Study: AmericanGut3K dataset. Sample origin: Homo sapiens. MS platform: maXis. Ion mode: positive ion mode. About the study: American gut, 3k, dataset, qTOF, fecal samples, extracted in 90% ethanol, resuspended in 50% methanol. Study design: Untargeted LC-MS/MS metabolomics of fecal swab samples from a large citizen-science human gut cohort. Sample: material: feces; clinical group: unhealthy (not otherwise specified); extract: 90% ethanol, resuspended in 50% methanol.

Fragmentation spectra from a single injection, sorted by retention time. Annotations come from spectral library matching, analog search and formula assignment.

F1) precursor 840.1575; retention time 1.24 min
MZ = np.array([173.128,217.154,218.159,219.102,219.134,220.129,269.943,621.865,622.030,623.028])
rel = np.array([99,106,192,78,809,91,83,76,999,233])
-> Unassigned.

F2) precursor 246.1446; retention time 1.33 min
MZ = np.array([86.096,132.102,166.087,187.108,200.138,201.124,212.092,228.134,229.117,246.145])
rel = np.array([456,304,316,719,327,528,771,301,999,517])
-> Ion C10H20N3O4+, likely [M+H]+ of C10H19N3O4; structure open. Likely class: Carboxylic acids and derivatives.
Annotated peaks: 86.096 C5H12N+ | 132.102 C6H14NO2+ | 166.087 C9H12NO2+ (CH8N2O2 lost) | 187.108 C8H15N2O3+ (C2H5NO lost) | 200.138 C9H18N3O2+ (CH2O2 lost) | 201.124 C9H17N2O3+ (CH3NO lost) | 228.134 C10H18N3O3+ (H2O lost) | 229.117 C10H17N2O4+ (NH3 lost) | 246.145 C10H20N3O4+ precursor

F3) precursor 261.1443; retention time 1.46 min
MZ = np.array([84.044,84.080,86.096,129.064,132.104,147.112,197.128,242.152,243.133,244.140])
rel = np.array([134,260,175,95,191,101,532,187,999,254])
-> Ion C11H21N2O5+, likely [M+H]+ of C11H20N2O5; structure open. Likely class: Carboxylic acids and derivatives.
Possible structures for C11H20N2O5 [M+H]+ (probability): 0.17 Glu-Leu, CC(C)CC(NC(=O)C(N)CCC(=O)O)C(=O)O | 0.14 glutamylisoleucine, CCC(C)C(NC(=O)C(N)CCC(=O)O)C(=O)O | 0.05 gamma-Glutamylleucine, CC(C)CC(NC(=O)CCC(N)C(=O)O)C(=O)O | 0.64 something else
Annotated peaks: 84.044 C4H6NO+ | 84.080 C5H10N+ | 86.096 C5H12N+ | 147.112 C6H15N2O2+ | 197.128 C10H17N2O2+ (CH2O2 + H2O lost) | 243.133 C11H19N2O4+ (H2O lost)

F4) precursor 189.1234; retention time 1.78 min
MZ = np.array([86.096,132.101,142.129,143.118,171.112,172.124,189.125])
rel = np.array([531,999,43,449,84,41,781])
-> Ion C8H17N2O3+, likely [M+H]+ of C8H16N2O3; structure open. Likely class: Carboxylic acids and derivatives.
Possible structures for C8H16N2O3 [M+H]+ (probability): 0.15 Gly-Ile, CCC(C)C(NC(=O)CN)C(=O)O | 0.12 Gly-Leu, CC(C)CC(NC(=O)CN)C(=O)O | 0.73 something else
Annotated peaks: 86.096 C5H12N+ | 132.101 C6H14NO2+ (C2H3NO lost) | 143.118 C7H15N2O+ (CH2O2 lost) | 171.112 C8H15N2O2+ (H2O lost) | 189.125 C8H17N2O3+ precursor

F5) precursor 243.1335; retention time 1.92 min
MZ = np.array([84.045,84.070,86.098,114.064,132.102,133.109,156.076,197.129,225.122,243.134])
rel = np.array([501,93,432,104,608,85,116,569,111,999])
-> Ion C11H19N2O4+, likely [M+H]+ of C11H18N2O4; structure open. Likely class: Carboxylic acids and derivatives.
Possible structures for C11H18N2O4 [M+H]+ (probability): 0.38 Pyroglutamylleucine, CC(C)CC(NC(=O)C1CCC(=O)N1)C(=O)O | 0.06 PyroglutamylIsoleucine, CCC(C)C(NC(=O)C1CCC(=O)N1)C(=O)O | 0.03 CC=C(NC=O)C(=O)NC(CC(C)C)C(=O)O (in silico) | 0.53 something else
Annotated peaks: 84.045 C4H6NO+ | 132.102 C6H14NO2+ | 197.129 C10H17N2O2+ (CH2O2 lost) | 225.122 C11H17N2O3+ (H2O lost) | 243.134 C11H19N2O4+ precursor

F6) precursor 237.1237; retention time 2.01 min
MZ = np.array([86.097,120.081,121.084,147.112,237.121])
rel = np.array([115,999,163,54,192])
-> Ion C12H17N2O3+, likely [M+H]+ of C12H16N2O3; structure open. Likely class: Carboxylic acids and derivatives.
Annotated peaks: 86.097 C5H12N+ | 120.081 C8H10N+ | 237.121 C12H17N2O3+ precursor

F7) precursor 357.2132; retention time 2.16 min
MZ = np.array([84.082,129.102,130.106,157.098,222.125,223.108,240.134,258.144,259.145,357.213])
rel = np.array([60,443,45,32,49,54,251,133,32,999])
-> Ion formula C16H29N4O5+; adduct and structure open.
Possible structures (probability): 0.17 Glu-Lys-Val, CC(C)C(NC(=O)C(CCCCN)NC(=O)C(N)CCC(=O)O)C(=O)O as [M+H-H2O]+ | 0.11 CC(C)C(NC(=O)C(CCCCN)NC(=O)C1CCC(=O)N1)C(=O)O as [M+H]+ (in silico) | 0.72 something else
Annotated peaks: 84.082 C5H10N+ | 129.102 C6H13N2O+ | 157.098 C7H13N2O2+ | 223.108 C11H15N2O3+ | 240.134 C11H18N3O3+ | 258.144 C11H20N3O4+ (C5H9NO lost) | 357.213 C16H29N4O5+ precursor

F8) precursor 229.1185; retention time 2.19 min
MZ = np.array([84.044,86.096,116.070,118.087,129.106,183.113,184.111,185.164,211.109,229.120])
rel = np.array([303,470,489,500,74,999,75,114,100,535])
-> C10H16N2O4, [M+H]+: Pyroglutamylvaline or an isomer (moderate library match). CC(C)C(NC(=O)C1CCC(=O)N1)C(=O)O.
Annotated peaks: 84.044 C4H6NO+ | 86.096 C5H12N+ | 116.070 C5H10NO2+ | 118.087 C5H12NO2+ | 183.113 C9H15N2O2+ (CH2O2 lost) | 211.109 C10H15N2O3+ (H2O lost) | 229.120 C10H17N2O4+ precursor

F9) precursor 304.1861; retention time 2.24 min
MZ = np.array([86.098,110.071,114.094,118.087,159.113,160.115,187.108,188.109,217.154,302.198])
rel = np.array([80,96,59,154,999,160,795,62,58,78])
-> Ion C13H26N3O5+, likely [M+H]+ of C13H25N3O5; structure open.
Possible structures for C13H25N3O5 [M+H]+ (probability): 0.42 Ser-Val-Val, CC(C)C(NC(=O)C(NC(=O)C(N)CO)C(C)C)C(=O)O | 0.58 something else
Annotated peaks: 110.071 C5H8N3+ | 159.113 C7H15N2O2+ | 187.108 C8H15N2O3+ | 217.154 C10H21N2O3+ (C3H5NO2 lost)

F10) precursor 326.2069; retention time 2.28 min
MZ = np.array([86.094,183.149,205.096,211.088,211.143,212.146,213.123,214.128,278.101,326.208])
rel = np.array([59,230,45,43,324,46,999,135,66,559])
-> Ion C16H28N3O4+, likely [M+H]+ of C16H27N3O4; structure open. Likely class: Polypeptides.
Possible structures for C16H27N3O4 [M+H]+ (probability): 0.47 Ile-Pro-Pro, CCC(C)C(N)C(=O)N1CCCC1C(=O)N1CCCC1C(=O)O | 0.32 Leu-Pro-Pro, CC(C)CC(N)C(=O)N1CCCC1C(=O)N1CCCC1C(=O)O | 0.21 something else
Annotated peaks: 183.149 C10H19N2O+ | 211.143 C11H19N2O2+ | 213.123 C10H17N2O3+ | 326.208 C16H28N3O4+ precursor

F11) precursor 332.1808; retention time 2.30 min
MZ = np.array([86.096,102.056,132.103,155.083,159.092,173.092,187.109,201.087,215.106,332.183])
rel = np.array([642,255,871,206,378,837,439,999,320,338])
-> Ion C14H26N3O6+, likely [M+H]+ of C14H25N3O6; structure open.
Annotated peaks: 86.096 C5H12N+ | 102.056 C4H8NO2+ | 132.103 C6H14NO2+ | 159.092 C10H11N2+ | 173.092 C7H13N2O3+ | 187.109 C8H15N2O3+ | 201.087 C8H13N2O4+ | 215.106 C12H13N3O+• | 332.183 C14H26N3O6+ precursor

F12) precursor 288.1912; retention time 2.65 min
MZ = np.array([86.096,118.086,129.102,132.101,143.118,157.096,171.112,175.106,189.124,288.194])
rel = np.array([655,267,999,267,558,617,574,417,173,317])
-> Ion C13H26N3O4+, likely [M+H]+ of C13H25N3O4; structure open.
Possible structures for C13H25N3O4 [M+H]+ (probability): 0.16 Gly-Val-Leu, CC(C)CC(NC(=O)C(NC(=O)CN)C(C)C)C(=O)O | 0.11 Gly-Leu-Val, CC(C)CC(NC(=O)CN)C(=O)NC(C(=O)O)C(C)C | 0.09 Gly-Val-Ile, CCC(C)C(NC(=O)C(NC(=O)CN)C(C)C)C(=O)O | 0.07 Gly-Ile-Val, CCC(C)C(NC(=O)CN)C(=O)NC(C(=O)O)C(C)C | 0.57 something else
Annotated peaks: 86.096 C5H12N+ | 118.086 C5H12NO2+ | 129.102 C6H13N2O+ | 132.101 C6H14NO2+ | 143.118 C7H15N2O+ | 189.124 C8H17N2O3+ (C5H9NO lost) | 288.194 C13H26N3O4+ precursor

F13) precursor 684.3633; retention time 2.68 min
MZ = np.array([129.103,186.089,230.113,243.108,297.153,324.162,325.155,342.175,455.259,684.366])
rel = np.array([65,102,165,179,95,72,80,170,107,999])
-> Ion C29H50N9O10+, likely [M+H]+ of C29H49N9O10; structure open. Likely class: Polypeptides.
Annotated peaks: 129.103 C6H13N2O+ | 230.113 C9H16N3O4+ | 325.155 C19H21N2O3+ | 684.366 C29H50N9O10+ precursor

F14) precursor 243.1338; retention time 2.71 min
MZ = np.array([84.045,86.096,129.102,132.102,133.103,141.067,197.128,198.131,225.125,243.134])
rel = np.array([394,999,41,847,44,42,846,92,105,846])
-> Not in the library, but it fragments like Pyroglutamylvaline (CC(C)C(NC(=O)C1CCC(=O)N1)C(=O)O) offset by +14.0157 = +CH2. Formula C11H18N2O4, [M+H]+. Likely change: one more CH2 (methylated form or homolog). The scaffold is a hypothesis.
Annotated peaks: 84.045 C4H6NO+ | 86.096 C5H12N+ | 132.102 C6H14NO2+ | 197.128 C10H17N2O2+ (CH2O2 lost) | 225.125 C11H17N2O3+ (H2O lost) | 243.134 C11H19N2O4+ precursor

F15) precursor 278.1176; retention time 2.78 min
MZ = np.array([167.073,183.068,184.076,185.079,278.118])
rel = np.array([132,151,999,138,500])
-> Level 4: C18H15NO2 | [M+H]+.
Annotated peaks: 167.073 C12H9N+• | 183.068 C12H9NO+• | 184.076 C12H10NO+ (C6H6O lost) | 278.118 C18H16NO2+ precursor

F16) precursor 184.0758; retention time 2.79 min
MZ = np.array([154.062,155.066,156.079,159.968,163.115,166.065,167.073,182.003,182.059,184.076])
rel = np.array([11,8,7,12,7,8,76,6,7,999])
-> Ion C12H10NO+, likely [M+H]+ of C12H9NO; structure open.
Possible structures for C12H9NO [M+H]+ (probability): 0.43 Phenoxazine, c1ccc2c(c1)Nc1ccccc1O2 | 0.17 9-oxido-9H-carbazol-9-ium, [O-][NH+]1c2ccccc2-c2ccccc21 | 0.40 something else
Annotated peaks: 166.065 C12H8N+ (H2O lost) | 167.073 C12H9N+• | 184.076 C12H10NO+ precursor

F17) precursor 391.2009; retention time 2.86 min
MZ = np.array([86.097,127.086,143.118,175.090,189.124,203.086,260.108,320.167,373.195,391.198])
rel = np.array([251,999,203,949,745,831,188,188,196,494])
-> Ion C16H31N4O5S+, likely [M+H]+ of C16H30N4O5S; structure open. Likely class: Polypeptides.
Annotated peaks: 86.097 C5H12N+ | 127.086 C6H11N2O+ | 143.118 C7H15N2O+ | 175.090 C7H15N2OS+ | 189.124 C8H17N2O3+ | 260.108 C10H18N3O3S+ | 391.198 C16H31N4O5S+ precursor

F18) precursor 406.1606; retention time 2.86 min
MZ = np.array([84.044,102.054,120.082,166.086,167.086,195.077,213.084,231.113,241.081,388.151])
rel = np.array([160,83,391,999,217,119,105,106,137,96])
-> Ion formula C19H24N3O7+; adduct and structure open.
Annotated peaks: 84.044 C4H6NO+ | 102.054 C4H8NO2+ | 166.086 C9H12NO2+ | 195.077 C9H11N2O3+ | 231.113 C13H15N2O2+ | 241.081 C10H13N2O5+ | 388.151 C19H22N3O6+ (H2O lost)

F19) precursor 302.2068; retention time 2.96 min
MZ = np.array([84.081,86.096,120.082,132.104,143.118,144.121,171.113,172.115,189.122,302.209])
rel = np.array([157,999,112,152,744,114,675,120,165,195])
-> Ion C14H28N3O4+, likely [M+H]+ of C14H27N3O4; structure open.
Annotated peaks: 84.081 C5H10N+ | 86.096 C5H12N+ | 143.118 C7H15N2O+ | 171.113 C8H15N2O2+ | 189.122 C8H17N2O3+ | 302.209 C14H28N3O4+ precursor

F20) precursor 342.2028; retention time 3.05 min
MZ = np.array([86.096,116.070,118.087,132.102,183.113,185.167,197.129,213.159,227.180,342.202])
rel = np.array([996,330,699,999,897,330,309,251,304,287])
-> Ion formula C16H28N3O5+; adduct and structure open.
Annotated peaks: 86.096 C5H12N+ | 116.070 C5H10NO2+ | 118.087 C5H12NO2+ | 132.102 C6H14NO2+ | 183.113 C9H15N2O2+ | 197.129 C10H17N2O2+ | 213.159 C11H21N2O2+ | 342.202 C16H28N3O5+ precursor

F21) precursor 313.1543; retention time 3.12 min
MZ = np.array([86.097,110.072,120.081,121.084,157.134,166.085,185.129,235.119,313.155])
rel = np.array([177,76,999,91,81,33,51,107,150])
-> [M+H]+ of C18H20N2O3: Phe-Phe, NC(Cc1ccccc1)C(=O)NC(Cc1ccccc1)C(=O)O, or an isomer much like it. Likely class: Carboxylic acids and derivatives.
Possible structures for C18H20N2O3 [M+H]+ (probability): 0.90 Phe-Phe, NC(Cc1ccccc1)C(=O)NC(Cc1ccccc1)C(=O)O | 0.10 something else
Annotated peaks: 86.097 C5H12N+ | 120.081 C8H10N+ | 313.155 C18H21N2O3+ precursor

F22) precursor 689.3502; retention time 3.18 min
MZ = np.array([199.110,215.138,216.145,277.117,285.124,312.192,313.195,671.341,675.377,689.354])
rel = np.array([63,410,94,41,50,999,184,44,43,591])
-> Ion C33H49N6O10+, likely [M+H]+ of C33H48N6O10; structure open. Likely class: Polypeptides.
Possible structures for C33H48N6O10 [M+H]+ (probability): 0.21 CC(C)C(NC(=O)C1CCCN1C(=O)C1CCCN1C(=O)C(NC(=O)C(Cc1ccccc1)NC(=O)C(N)CCC(=O)O)C(C)O)C(=O)O (in silico) | 0.79 something else
Annotated peaks: 216.145 C8H18N5O2+ | 285.124 C16H17N2O3+ | 312.192 C15H26N3O4+ | 671.341 C33H47N6O9+ (H2O lost) | 689.354 C33H49N6O10+ precursor

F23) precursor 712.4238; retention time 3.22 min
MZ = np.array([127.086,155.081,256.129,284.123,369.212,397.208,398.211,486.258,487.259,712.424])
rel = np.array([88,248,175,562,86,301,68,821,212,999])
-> Ion C33H58N7O10+, likely [M+H]+ of C33H57N7O10; structure open.
Annotated peaks: 127.086 C6H11N2O+ | 256.129 C11H18N3O4+ | 486.258 C21H36N5O8+ | 712.424 C33H58N7O10+ precursor

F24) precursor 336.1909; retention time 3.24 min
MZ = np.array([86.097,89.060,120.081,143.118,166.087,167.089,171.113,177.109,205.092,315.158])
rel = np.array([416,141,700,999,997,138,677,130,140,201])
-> Ion C17H26N3O4+, likely [M+H]+ of C17H25N3O4; structure open.
Possible structures for C17H25N3O4 [M+H]+ (probability): 0.30 Gly-Leu-Phe, CC(C)CC(NC(=O)CN)C(=O)NC(Cc1ccccc1)C(=O)O | 0.07 Gly-Ile-Phe, CCC(C)C(NC(=O)CN)C(=O)NC(Cc1ccccc1)C(=O)O | 0.63 something else
Annotated peaks: 86.097 C5H12N+ | 120.081 C8H10N+ | 143.118 C7H15N2O+ | 166.087 C9H12NO2+ | 171.113 C8H15N2O2+

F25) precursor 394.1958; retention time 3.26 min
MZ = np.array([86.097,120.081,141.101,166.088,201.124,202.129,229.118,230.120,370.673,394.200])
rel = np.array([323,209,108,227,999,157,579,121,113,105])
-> Ion C19H28N3O6+, likely [M+H]+ of C19H27N3O6; structure open. Likely class: Polypeptides.
Possible structures for C19H27N3O6 [M+H]+ (probability): 0.52 Asp-Ile-Phe, CCC(C)C(NC(=O)C(N)CC(=O)O)C(=O)NC(Cc1ccccc1)C(=O)O | 0.07 Asp-Leu-Phe, CC(C)CC(NC(=O)C(N)CC(=O)O)C(=O)NC(Cc1ccccc1)C(=O)O | 0.41 something else
Annotated peaks: 86.097 C5H12N+ | 120.081 C8H10N+ | 201.124 C9H17N2O3+ | 229.118 C10H17N2O4+ | 394.200 C19H28N3O6+ precursor

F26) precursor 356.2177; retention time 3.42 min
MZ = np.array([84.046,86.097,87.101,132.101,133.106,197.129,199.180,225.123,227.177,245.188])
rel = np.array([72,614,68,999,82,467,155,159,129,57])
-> Ion formula C17H30N3O5+; adduct and structure open.
Annotated peaks: 86.097 C5H12N+ | 132.101 C6H14NO2+ | 197.129 C10H17N2O2+ | 199.180 C11H23N2O+ | 225.123 C11H17N2O3+ | 227.177 C12H23N2O2+ | 245.188 C12H25N2O3+

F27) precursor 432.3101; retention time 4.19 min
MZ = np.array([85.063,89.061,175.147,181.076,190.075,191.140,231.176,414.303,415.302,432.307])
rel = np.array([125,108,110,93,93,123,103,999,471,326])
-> Ion formula C26H42NO4+; adduct and structure open.
Annotated peaks: 175.147 C13H19+ | 231.176 C16H23O+ | 414.303 C26H40NO3+ (H2O lost) | 432.307 C26H42NO4+ precursor

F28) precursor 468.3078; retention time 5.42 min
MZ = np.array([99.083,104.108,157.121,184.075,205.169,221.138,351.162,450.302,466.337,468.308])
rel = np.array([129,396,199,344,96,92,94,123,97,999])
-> Level 3: LPC 14:0 | C22H46NO7P | [M+H]+.
Annotated peaks: 184.075 C5H15NO4P+ | 468.308 C22H47NO7P+ precursor

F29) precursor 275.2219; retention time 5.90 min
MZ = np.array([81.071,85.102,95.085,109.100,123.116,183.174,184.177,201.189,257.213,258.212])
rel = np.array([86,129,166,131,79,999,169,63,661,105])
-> Lipid MG 12:0 (C15H30O4, [M+H]+); chains and positions are not fixed.
Annotated peaks: 85.102 C6H13+ | 95.085 C7H11+ | 109.100 C8H13+ | 183.174 C12H23O+ (C3H8O3 lost) | 257.213 C15H29O3+ (H2O lost)

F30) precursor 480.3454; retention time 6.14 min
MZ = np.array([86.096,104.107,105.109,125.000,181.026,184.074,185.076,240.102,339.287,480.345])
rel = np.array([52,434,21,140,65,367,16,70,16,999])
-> Ion C24H51NO6P+, likely [M+H]+ of C24H50NO6P; structure open.
Annotated peaks: 86.096 C5H12N+ | 104.107 C5H14NO+ | 125.000 C2H6O4P+ | 181.026 C5H10O5P+ | 184.074 C5H15NO4P+ | 480.345 C24H51NO6P+ precursor
